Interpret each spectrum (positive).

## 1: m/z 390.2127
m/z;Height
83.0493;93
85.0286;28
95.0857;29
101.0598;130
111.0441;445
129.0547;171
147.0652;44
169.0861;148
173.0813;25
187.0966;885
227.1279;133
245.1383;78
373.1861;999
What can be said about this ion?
Ion formula C18H32NO8+; adduct and structure open. Confidence 1.00. RT = 554 s.
Peak assignments: 373.1861: C18H29O8+ (NH3 lost); 245.1383: C12H21O5+; 227.1279: C12H19O4+; 187.0966: C9H15O4+; 169.0861: C9H13O3+; 147.0652: C6H11O4+; 129.0547: C6H9O3+; 111.0441: C6H7O2+; 101.0598: C5H9O2+; 83.0493: C5H7O+

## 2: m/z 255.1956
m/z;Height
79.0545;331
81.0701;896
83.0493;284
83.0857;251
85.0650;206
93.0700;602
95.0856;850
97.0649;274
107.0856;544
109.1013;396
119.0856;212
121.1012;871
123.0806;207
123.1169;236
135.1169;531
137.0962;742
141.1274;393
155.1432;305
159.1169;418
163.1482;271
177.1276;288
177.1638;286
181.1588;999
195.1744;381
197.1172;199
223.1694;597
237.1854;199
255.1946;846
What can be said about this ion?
Ion formula C15H27O3+; adduct and structure open. Confidence 0.99. RT = 535 s.
Peak assignments: 255.1946: C15H27O3+ (precursor); 237.1854: C15H25O2+ (H2O lost); 223.1694: C14H23O2+ (CH4O lost); 197.1172: C11H17O3+ (C4H10 lost); 195.1744: C13H23O+ (C2H4O2 lost); 181.1588: C12H21O+ (C3H6O2 lost); 177.1638: C13H21+ (C2H6O3 lost); 177.1276: C12H17O+ (C3H10O2 lost); 163.1482: C12H19+ (C3H8O3 lost); 159.1169: C12H15+ (C3H12O3 lost); 155.1432: C10H19O+; 141.1274: C9H17O+; 137.0962: C9H13O+; 135.1169: C10H15+; 123.1169: C9H15+; 123.0806: C8H11O+; 121.1012: C9H13+; 119.0856: C9H11+; 109.1013: C8H13+; 107.0856: C8H11+; 97.0649: C6H9O+; 95.0856: C7H11+; 93.0700: C7H9+; 85.0650: C5H9O+; 83.0857: C6H11+; 83.0493: C5H7O+; 81.0701: C6H9+; 79.0545: C6H7+

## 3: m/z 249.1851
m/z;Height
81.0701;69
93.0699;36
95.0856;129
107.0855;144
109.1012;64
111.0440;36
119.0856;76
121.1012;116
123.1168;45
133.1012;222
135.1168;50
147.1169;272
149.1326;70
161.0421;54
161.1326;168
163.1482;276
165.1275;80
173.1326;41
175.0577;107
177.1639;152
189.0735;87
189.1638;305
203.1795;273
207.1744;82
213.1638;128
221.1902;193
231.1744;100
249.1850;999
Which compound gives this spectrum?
Ion formula C16H25O2+; adduct and structure open. Confidence 1.00. RT = 545 s.
Peak assignments: 249.1850: C16H25O2+ (precursor); 231.1744: C16H23O+ (H2O lost); 221.1902: C15H25O+ (CO lost); 213.1638: C16H21+ (2 H2O lost); 207.1744: C14H23O+ (C2H2O lost); 203.1795: C15H23+ (CH2O2 lost); 189.1638: C14H21+ (C2H4O2 lost); 177.1639: C13H21+ (C3H4O2 lost); 173.1326: C13H17+ (C3H8O2 lost); 165.1275: C11H17O+ (C5H8O lost); 163.1482: C12H19+ (C4H6O2 lost); 161.1326: C12H17+ (C4H8O2 lost); 149.1326: C11H17+; 147.1169: C11H15+; 135.1168: C10H15+; 133.1012: C10H13+; 123.1168: C9H15+; 121.1012: C9H13+; 119.0856: C9H11+; 111.0440: C6H7O2+; 109.1012: C8H13+; 107.0855: C8H11+; 95.0856: C7H11+; 93.0699: C7H9+; 81.0701: C6H9+

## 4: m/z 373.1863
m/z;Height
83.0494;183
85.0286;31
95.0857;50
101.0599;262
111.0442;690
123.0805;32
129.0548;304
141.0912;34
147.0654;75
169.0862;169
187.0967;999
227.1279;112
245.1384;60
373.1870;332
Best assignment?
Ion formula C18H29O8+; adduct and structure open. Confidence 0.96. RT = 548 s.
Peak assignments: 373.1870: C18H29O8+ (precursor); 245.1384: C12H21O5+; 227.1279: C12H19O4+; 187.0967: C9H15O4+; 169.0862: C9H13O3+; 147.0654: C6H11O4+; 129.0548: C6H9O3+; 111.0442: C6H7O2+; 101.0599: C5H9O2+; 95.0857: C7H11+; 83.0494: C5H7O+

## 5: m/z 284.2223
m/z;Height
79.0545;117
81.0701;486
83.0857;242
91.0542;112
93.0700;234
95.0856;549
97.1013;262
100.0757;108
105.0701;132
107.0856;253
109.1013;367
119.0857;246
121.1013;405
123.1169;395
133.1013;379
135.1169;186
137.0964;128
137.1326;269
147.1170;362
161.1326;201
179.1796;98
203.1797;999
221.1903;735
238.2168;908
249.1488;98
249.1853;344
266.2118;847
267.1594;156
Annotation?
Ion formula C16H30NO3+; adduct and structure open. Confidence 0.99. RT = 552 s.
Peak assignments: 266.2118: C16H28NO2+ (H2O lost); 249.1853: C16H25O2+ (H2O + NH3 lost); 238.2168: C15H28NO+ (CH2O2 lost); 221.1903: C15H25O+ (CH5NO2 lost); 203.1797: C15H23+ (CH7NO3 lost); 179.1796: C13H23+; 147.1170: C11H15+; 137.1326: C10H17+; 137.0964: C9H13O+; 135.1169: C10H15+; 133.1013: C10H13+; 123.1169: C9H15+; 121.1013: C9H13+; 119.0857: C9H11+; 109.1013: C8H13+; 107.0856: C8H11+; 105.0701: C8H9+; 100.0757: C5H10NO+; 97.1013: C7H13+; 95.0856: C7H11+; 93.0700: C7H9+; 91.0542: C7H7+; 83.0857: C6H11+; 81.0701: C6H9+; 79.0545: C6H7+

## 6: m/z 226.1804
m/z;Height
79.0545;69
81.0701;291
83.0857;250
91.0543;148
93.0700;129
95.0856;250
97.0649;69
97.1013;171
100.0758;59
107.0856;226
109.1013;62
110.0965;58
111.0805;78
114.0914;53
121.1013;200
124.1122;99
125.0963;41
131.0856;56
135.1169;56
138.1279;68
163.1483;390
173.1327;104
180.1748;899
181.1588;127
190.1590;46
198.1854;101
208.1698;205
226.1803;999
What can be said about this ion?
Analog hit: Brassylic acid | O=C(O)CCCCCCCCCCCC(=O)O | [M+H-H2O]+ | delta -0.9840 | +HN -O. (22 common, 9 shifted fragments) That gives C13H24NO2+. Likely change: O replaced by NH (such as acid to amide). The formula is firmer than the structure. RT = 550 s.
Peak assignments: 226.1803: C13H24NO2+ (precursor); 208.1698: C13H22NO+ (H2O lost); 190.1590: C13H20N+ (2 H2O lost); 181.1588: C12H21O+ (CH3NO lost); 180.1748: C12H22N+ (CH2O2 lost); 173.1327: C13H17+ (2 H2O + NH3 lost); 163.1483: C12H19+ (CH5NO2 lost); 138.1279: C9H16N+ (C4H8O2 lost); 135.1169: C10H15+ (C3H9NO2 lost); 131.0856: C10H11+ (C3H13NO2 lost); 125.0963: C8H13O+; 124.1122: C8H14N+; 121.1013: C9H13+; 114.0914: C6H12NO+; 111.0805: C7H11O+; 110.0965: C7H12N+; 109.1013: C8H13+; 107.0856: C8H11+; 100.0758: C5H10NO+; 97.1013: C7H13+; 97.0649: C6H9O+; 95.0856: C7H11+; 93.0700: C7H9+; 91.0543: C7H7+; 83.0857: C6H11+; 81.0701: C6H9+; 79.0545: C6H7+

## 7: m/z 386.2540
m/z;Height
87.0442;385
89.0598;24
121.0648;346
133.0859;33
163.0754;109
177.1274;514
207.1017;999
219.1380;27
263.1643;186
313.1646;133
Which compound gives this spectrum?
Ion formula C20H36NO6+; adduct and structure open. Class: Benzene and substituted derivatives. Confidence 1.00. RT = 536 s.
Peak assignments: 313.1646: C16H25O6+ (C4H11N lost); 207.1017: C12H15O3+; 177.1274: C12H17O+; 163.0754: C10H11O2+; 121.0648: C8H9O+; 87.0442: C4H7O2+

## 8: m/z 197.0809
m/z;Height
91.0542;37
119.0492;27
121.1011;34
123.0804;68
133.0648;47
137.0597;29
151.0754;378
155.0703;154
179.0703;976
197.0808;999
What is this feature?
Xanthoxylin, C10H12O4, [M+H]+, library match (level 2). SMILES COc1cc(O)c(C(C)=O)c(OC)c1. Compound class: Organooxygen compounds. RT = 538 s.
Peak assignments: 197.0808: C10H13O4+ (precursor); 179.0703: C10H11O3+ (H2O lost); 155.0703: C8H11O3+ (C2H2O lost); 151.0754: C9H11O2+ (CH2O2 lost); 137.0597: C8H9O2+ (C2H4O2 lost); 133.0648: C9H9O+ (CH2O2 + H2O lost); 123.0804: C8H11O+ (C2H2O3 lost); 119.0492: C8H7O+ (C2H6O3 lost); 91.0542: C7H7+

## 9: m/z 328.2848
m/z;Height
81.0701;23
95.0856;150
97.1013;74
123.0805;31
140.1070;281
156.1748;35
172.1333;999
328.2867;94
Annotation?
Ion formula C19H38NO3+; adduct and structure open. Confidence 1.00. RT = 533 s.
Peak assignments: 328.2867: C19H38NO3+ (precursor); 172.1333: C9H18NO2+; 140.1070: C8H14NO+; 97.1013: C7H13+; 95.0856: C7H11+

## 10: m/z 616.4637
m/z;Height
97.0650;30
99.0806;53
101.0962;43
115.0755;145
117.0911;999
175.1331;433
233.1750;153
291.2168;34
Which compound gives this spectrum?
[M+NH4]+ of C30H62O11: PPG (10), CC(O)COC(C)COC(C)COC(C)COC(C)COC(C)COC(C)COC(C)COC(C)COC(C)CO, or an isomer much like it. Class: Organooxygen compounds. Confidence 0.95. RT = 554 s.
Possible structures for C30H62O11 [M+NH4]+ (probability): PPG (10), CC(O)COC(C)COC(C)COC(C)COC(C)COC(C)COC(C)COC(C)COC(C)COC(C)CO (0.48); CC(O)COC(C)COC(C)COC(C)COC(C)COCC(C)OCC(C)OCC(C)OCC(C)OCC(C)O (0.10); not listed (0.42)
Peak assignments: 233.1750: C12H25O4+; 175.1331: C9H19O3+; 117.0911: C6H13O2+; 115.0755: C6H11O2+; 101.0962: C6H13O+; 99.0806: C6H11O+

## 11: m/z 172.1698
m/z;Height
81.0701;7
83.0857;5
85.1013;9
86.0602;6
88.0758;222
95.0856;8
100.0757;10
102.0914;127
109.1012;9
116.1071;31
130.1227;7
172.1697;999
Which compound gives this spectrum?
Likely formula C10H21NO ([M+H]+, ion C10H22NO+). Confidence 1.00. RT = 549 s.
Possible structures for C10H21NO [M+H]+ (probability): Decanamide, CCCCCCCCCC(N)=O (0.20); not listed (0.80)
Peak assignments: 172.1697: C10H22NO+ (precursor); 116.1071: C6H14NO+ (C4H8 lost); 109.1012: C8H13+ (C2H9NO lost); 102.0914: C5H12NO+ (C5H10 lost); 100.0757: C5H10NO+ (C5H12 lost); 88.0758: C4H10NO+ (C6H12 lost)

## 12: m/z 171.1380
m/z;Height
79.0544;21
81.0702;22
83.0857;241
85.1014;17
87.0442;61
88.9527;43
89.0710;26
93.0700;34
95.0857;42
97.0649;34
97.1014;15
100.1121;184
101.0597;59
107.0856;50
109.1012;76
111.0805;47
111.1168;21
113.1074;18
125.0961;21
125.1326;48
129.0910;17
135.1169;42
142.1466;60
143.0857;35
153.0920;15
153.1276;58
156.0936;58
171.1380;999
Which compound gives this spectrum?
Likely formula C10H18O2 ([M+H]+, ion C10H19O2+). Confidence 0.96. RT = 531 s.
Peak assignments: 171.1380: C10H19O2+ (precursor); 153.1276: C10H17O+ (H2O lost); 135.1169: C10H15+ (2 H2O lost); 129.0910: C7H13O2+ (C3H6 lost); 125.1326: C9H17+ (CH2O2 lost); 125.0961: C8H13O+ (C2H6O lost); 111.1168: C8H15+ (C2H4O2 lost); 111.0805: C7H11O+ (C3H8O lost); 109.1012: C8H13+ (C2H6O2 lost); 107.0856: C8H11+ (C2H8O2 lost); 101.0597: C5H9O2+ (C5H10 lost); 97.1014: C7H13+ (C3H6O2 lost); 97.0649: C6H9O+ (C4H10O lost); 95.0857: C7H11+ (C3H8O2 lost); 93.0700: C7H9+ (C3H10O2 lost); 87.0442: C4H7O2+ (C6H12 lost); 85.1014: C6H13+ (C4H6O2 lost); 83.0857: C6H11+ (C4H8O2 lost); 81.0702: C6H9+ (C4H10O2 lost); 79.0544: C6H7+ (C4H12O2 lost)

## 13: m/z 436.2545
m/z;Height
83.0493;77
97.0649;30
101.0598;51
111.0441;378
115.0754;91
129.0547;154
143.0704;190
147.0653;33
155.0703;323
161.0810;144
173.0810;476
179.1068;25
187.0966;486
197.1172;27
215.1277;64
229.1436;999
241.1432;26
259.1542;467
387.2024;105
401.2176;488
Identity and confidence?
Likely formula C20H34O9 ([M+NH4]+, ion C20H38NO9+). Confidence 1.00. RT = 532 s.
Peak assignments: 401.2176: C20H33O8+ (H2O + NH3 lost); 387.2024: C19H31O8+ (CH7NO lost); 259.1542: C13H23O5+; 229.1436: C12H21O4+; 215.1277: C11H19O4+; 187.0966: C9H15O4+; 173.0810: C8H13O4+; 161.0810: C7H13O4+; 155.0703: C8H11O3+; 143.0704: C7H11O3+; 129.0547: C6H9O3+; 115.0754: C6H11O2+; 111.0441: C6H7O2+; 101.0598: C5H9O2+; 83.0493: C5H7O+

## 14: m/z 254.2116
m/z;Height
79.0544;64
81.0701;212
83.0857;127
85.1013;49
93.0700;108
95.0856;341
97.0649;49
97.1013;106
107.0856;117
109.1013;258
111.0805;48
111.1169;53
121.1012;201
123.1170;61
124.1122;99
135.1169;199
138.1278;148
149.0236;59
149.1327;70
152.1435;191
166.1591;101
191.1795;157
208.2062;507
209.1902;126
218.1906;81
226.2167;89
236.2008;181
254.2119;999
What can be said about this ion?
Ion formula C15H28NO2+; adduct and structure open. Confidence 0.99. RT = 533 s.
Peak assignments: 254.2119: C15H28NO2+ (precursor); 236.2008: C15H26NO+ (H2O lost); 226.2167: C14H28NO+ (CO lost); 218.1906: C15H24N+ (2 H2O lost); 209.1902: C14H25O+ (CH3NO lost); 208.2062: C14H26N+ (CH2O2 lost); 191.1795: C14H23+ (CH5NO2 lost); 166.1591: C11H20N+ (C4H8O2 lost); 152.1435: C10H18N+; 149.1327: C11H17+; 138.1278: C9H16N+; 135.1169: C10H15+; 124.1122: C8H14N+; 123.1170: C9H15+; 121.1012: C9H13+; 111.1169: C8H15+; 111.0805: C7H11O+; 109.1013: C8H13+; 107.0856: C8H11+; 97.1013: C7H13+; 97.0649: C6H9O+; 95.0856: C7H11+; 93.0700: C7H9+; 85.1013: C6H13+; 83.0857: C6H11+; 81.0701: C6H9+; 79.0544: C6H7+

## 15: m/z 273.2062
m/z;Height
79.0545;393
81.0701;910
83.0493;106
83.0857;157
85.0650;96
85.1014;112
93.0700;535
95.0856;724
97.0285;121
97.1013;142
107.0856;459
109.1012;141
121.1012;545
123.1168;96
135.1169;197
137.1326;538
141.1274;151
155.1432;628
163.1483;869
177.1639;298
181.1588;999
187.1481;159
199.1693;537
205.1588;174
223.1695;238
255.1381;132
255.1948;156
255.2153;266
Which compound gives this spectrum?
Likely formula C15H28O4 ([M+H]+, ion C15H29O4+). Confidence 0.86. RT = 535 s.
Peak assignments: 255.1948: C15H27O3+ (H2O lost); 223.1695: C14H23O2+ (CH6O2 lost); 205.1588: C14H21O+ (CH8O3 lost); 199.1693: C12H23O2+ (C3H6O2 lost); 187.1481: C14H19+ (CH10O4 lost); 181.1588: C12H21O+ (C3H8O3 lost); 177.1639: C13H21+ (C2H8O4 lost); 163.1483: C12H19+; 155.1432: C10H19O+; 141.1274: C9H17O+; 137.1326: C10H17+; 135.1169: C10H15+; 123.1168: C9H15+; 121.1012: C9H13+; 109.1012: C8H13+; 107.0856: C8H11+; 97.1013: C7H13+; 97.0285: C5H5O2+; 95.0856: C7H11+; 93.0700: C7H9+; 85.1014: C6H13+; 85.0650: C5H9O+; 83.0857: C6H11+; 83.0493: C5H7O+; 81.0701: C6H9+; 79.0545: C6H7+

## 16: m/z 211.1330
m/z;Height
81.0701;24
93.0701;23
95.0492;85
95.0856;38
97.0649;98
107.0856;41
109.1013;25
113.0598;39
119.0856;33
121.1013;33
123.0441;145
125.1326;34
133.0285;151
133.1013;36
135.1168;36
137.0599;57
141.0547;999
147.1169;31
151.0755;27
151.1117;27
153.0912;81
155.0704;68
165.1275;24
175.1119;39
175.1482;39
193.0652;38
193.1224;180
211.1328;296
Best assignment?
Ion formula C12H19O3+; adduct and structure open. Confidence 1.00. RT = 540 s.
Peak assignments: 211.1328: C12H19O3+ (precursor); 193.1224: C12H17O2+ (H2O lost); 155.0704: C8H11O3+ (C4H8 lost); 153.0912: C9H13O2+ (C3H6O lost); 141.0547: C7H9O3+ (C5H10 lost); 137.0599: C8H9O2+ (C4H10O lost); 123.0441: C7H7O2+ (C5H12O lost); 107.0856: C8H11+; 97.0649: C6H9O+; 95.0492: C6H7O+

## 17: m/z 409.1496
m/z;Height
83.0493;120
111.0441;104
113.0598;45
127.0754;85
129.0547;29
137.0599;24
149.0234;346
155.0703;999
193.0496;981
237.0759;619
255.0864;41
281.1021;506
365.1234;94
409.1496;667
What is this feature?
Ion formula C20H25O9+; adduct and structure open. Class: Carboxylic acids and derivatives. Confidence 0.99. RT = 528 s.
Peak assignments: 409.1496: C20H25O9+ (precursor); 365.1234: C18H21O8+ (C2H4O lost); 281.1021: C14H17O6+; 255.0864: C12H15O6+; 237.0759: C12H13O5+; 193.0496: C10H9O4+; 155.0703: C8H11O3+; 149.0234: C8H5O3+; 127.0754: C7H11O2+; 113.0598: C6H9O2+; 111.0441: C6H7O2+; 83.0493: C5H7O+

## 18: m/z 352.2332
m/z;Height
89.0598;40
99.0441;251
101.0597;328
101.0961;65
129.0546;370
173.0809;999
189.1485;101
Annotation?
Likely formula C16H30O7 ([M+NH4]+, ion C16H34NO7+). Confidence 0.98. RT = 532 s.
Possible structures for C16H30O7 [M+NH4]+ (probability): CCCCOCCOCCOCCOC(=O)CCCC(=O)OC (in silico) (0.18); not listed (0.82)
Peak assignments: 189.1485: C10H21O3+; 173.0809: C8H13O4+; 129.0546: C6H9O3+; 101.0961: C6H13O+; 101.0597: C5H9O2+; 99.0441: C5H7O2+; 89.0598: C4H9O2+

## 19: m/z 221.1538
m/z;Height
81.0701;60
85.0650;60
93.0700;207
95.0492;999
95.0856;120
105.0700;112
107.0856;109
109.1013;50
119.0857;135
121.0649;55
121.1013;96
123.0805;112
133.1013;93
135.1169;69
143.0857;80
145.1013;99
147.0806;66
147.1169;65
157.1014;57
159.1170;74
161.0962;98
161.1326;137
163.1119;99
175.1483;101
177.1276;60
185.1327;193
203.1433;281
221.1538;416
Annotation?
Ion formula C14H21O2+; adduct and structure open. Confidence 1.00. RT = 541 s.
Peak assignments: 221.1538: C14H21O2+ (precursor); 203.1433: C14H19O+ (H2O lost); 185.1327: C14H17+ (2 H2O lost); 177.1276: C12H17O+ (C2H4O lost); 175.1483: C13H19+ (CH2O2 lost); 163.1119: C11H15O+ (C3H6O lost); 161.1326: C12H17+ (C2H4O2 lost); 161.0962: C11H13O+ (C3H8O lost); 159.1170: C12H15+ (C2H6O2 lost); 157.1014: C12H13+ (C2H8O2 lost); 147.1169: C11H15+ (C3H6O2 lost); 147.0806: C10H11O+ (C4H10O lost); 145.1013: C11H13+ (C3H8O2 lost); 143.0857: C11H11+ (C3H10O2 lost); 135.1169: C10H15+ (C4H6O2 lost); 133.1013: C10H13+ (C4H8O2 lost); 123.0805: C8H11O+ (C6H10O lost); 121.1013: C9H13+; 121.0649: C8H9O+; 119.0857: C9H11+; 109.1013: C8H13+; 107.0856: C8H11+; 105.0700: C8H9+; 95.0856: C7H11+; 95.0492: C6H7O+; 93.0700: C7H9+; 85.0650: C5H9O+; 81.0701: C6H9+

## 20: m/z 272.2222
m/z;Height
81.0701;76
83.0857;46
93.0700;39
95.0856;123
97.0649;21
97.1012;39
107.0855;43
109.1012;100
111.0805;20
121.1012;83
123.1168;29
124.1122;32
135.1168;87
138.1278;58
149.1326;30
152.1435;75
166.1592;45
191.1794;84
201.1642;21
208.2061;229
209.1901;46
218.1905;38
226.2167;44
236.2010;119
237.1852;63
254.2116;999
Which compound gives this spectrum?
Likely formula C15H29NO3 ([M+H]+, ion C15H30NO3+). Confidence 0.98. RT = 534 s.
Possible structures for C15H29NO3 [M+H]+ (probability): 15-amino-15-oxopentadecanoic acid, NC(=O)CCCCCCCCCCCCCC(=O)O (in silico) (0.16); not listed (0.84)
Peak assignments: 254.2116: C15H28NO2+ (H2O lost); 237.1852: C15H25O2+ (H2O + NH3 lost); 236.2010: C15H26NO+ (2 H2O lost); 226.2167: C14H28NO+ (CH2O2 lost); 209.1901: C14H25O+ (CH5NO2 lost); 208.2061: C14H26N+ (CH2O2 + H2O lost); 191.1794: C14H23+ (CH7NO3 lost); 166.1592: C11H20N+; 152.1435: C10H18N+; 138.1278: C9H16N+; 135.1168: C10H15+; 121.1012: C9H13+; 109.1012: C8H13+; 107.0855: C8H11+; 95.0856: C7H11+; 83.0857: C6H11+; 81.0701: C6H9+

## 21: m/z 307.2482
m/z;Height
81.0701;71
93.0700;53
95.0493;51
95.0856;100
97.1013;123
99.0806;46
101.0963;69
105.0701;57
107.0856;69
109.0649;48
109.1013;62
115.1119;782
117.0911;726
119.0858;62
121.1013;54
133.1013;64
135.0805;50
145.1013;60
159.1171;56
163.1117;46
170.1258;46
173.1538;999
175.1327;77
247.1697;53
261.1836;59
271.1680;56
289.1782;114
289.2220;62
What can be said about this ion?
Likely formula C16H34O5 ([M+H]+, ion C16H35O5+). Class: Organooxygen compounds. Confidence 0.98. RT = 553 s.
Peak assignments: 175.1327: C9H19O3+; 173.1538: C10H21O2+; 163.1117: C11H15O+; 159.1171: C12H15+; 145.1013: C11H13+; 135.0805: C9H11O+; 133.1013: C10H13+; 121.1013: C9H13+; 119.0858: C9H11+; 117.0911: C6H13O2+; 115.1119: C7H15O+; 109.1013: C8H13+; 109.0649: C7H9O+; 107.0856: C8H11+; 105.0701: C8H9+; 101.0963: C6H13O+; 99.0806: C6H11O+; 97.1013: C7H13+; 95.0856: C7H11+; 95.0493: C6H7O+; 93.0700: C7H9+; 81.0701: C6H9+

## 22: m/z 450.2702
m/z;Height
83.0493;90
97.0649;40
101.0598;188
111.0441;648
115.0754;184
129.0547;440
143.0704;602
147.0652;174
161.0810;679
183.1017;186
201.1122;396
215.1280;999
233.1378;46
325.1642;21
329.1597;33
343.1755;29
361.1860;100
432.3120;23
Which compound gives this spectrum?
Likely formula C21H36O9 ([M+NH4]+, ion C21H40NO9+). Confidence 0.98. RT = 531 s.
Peak assignments: 361.1860: C17H29O8+ (C4H11NO lost); 233.1378: C11H21O5+; 215.1280: C11H19O4+; 201.1122: C10H17O4+; 183.1017: C10H15O3+; 161.0810: C7H13O4+; 147.0652: C6H11O4+; 143.0704: C7H11O3+; 129.0547: C6H9O3+; 115.0754: C6H11O2+; 111.0441: C6H7O2+; 101.0598: C5H9O2+; 83.0493: C5H7O+

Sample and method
Source given for the study: environmental samples
MS platform: Q Exactive
Study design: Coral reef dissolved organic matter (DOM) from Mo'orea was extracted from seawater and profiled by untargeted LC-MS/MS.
Material: seawater DOM (PPL extract)
Method: Q Exactive LC-MS/MS, PPL extract
Setting: coral reef, Mo'orea
Title: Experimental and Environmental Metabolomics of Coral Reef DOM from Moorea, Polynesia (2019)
